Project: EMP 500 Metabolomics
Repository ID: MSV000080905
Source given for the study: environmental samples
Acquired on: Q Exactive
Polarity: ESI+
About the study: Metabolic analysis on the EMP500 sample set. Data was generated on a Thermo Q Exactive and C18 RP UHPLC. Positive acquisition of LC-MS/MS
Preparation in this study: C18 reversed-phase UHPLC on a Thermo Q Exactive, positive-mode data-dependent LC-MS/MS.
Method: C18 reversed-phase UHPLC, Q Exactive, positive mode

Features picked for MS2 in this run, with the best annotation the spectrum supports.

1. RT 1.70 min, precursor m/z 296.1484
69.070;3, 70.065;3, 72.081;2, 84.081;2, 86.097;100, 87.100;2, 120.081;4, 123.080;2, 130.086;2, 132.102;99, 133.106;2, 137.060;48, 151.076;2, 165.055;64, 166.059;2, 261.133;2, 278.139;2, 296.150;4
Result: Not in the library, but it fragments like FA 9:4 amide of leucine offset by +31.9898 = +O2. Ion C15H22NO5+, neutral C15H21NO5. Suggests two more oxygens. The formula is firmer than the structure.
Fragment ions: 69.070 C5H9+ | 86.097 C5H12N+ | 132.102 C6H14NO2+ (C9H8O3 lost) | 137.060 C8H9O2+ (C7H13NO3 lost) | 165.055 C9H9O3+ (C6H13NO2 lost) | 278.139 C15H20NO4+ (H2O lost) | 296.150 C15H22NO5+ (precursor)

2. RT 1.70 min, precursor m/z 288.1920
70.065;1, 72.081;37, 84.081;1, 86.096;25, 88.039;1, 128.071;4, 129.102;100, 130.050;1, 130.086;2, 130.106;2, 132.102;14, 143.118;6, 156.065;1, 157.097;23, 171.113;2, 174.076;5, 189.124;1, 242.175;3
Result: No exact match. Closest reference: ValylIsoleucine, CCC(C)C(NC(=O)C(N)C(C)C)C(=O)O ([M+H]+ 231.1703), shifted by +57.0215 (+C2H3NO). Formula C13H25N3O4, [M+H]+. The link is tentative.
Fragment ions: 70.065 C4H8N+ | 72.081 C4H10N+ | 84.081 C5H10N+ | 86.096 C5H12N+ | 129.102 C6H13N2O+ (C7H13NO3 lost) | 132.102 C6H14NO2+ (C7H12N2O2 lost) | 143.118 C7H15N2O+ (C6H11NO3 lost) | 189.124 C8H17N2O3+ (C5H9NO lost)

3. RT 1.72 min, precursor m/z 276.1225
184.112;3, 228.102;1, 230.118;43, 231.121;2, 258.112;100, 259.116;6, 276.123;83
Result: Ion C15H18NO4+, likely [M+H]+ of C15H17NO4; structure open. (p = 0.96).
Fragment ions: 230.118 C14H16NO2+ (CH2O2 lost) | 258.112 C15H16NO3+ (H2O lost) | 276.123 C15H18NO4+ (precursor)
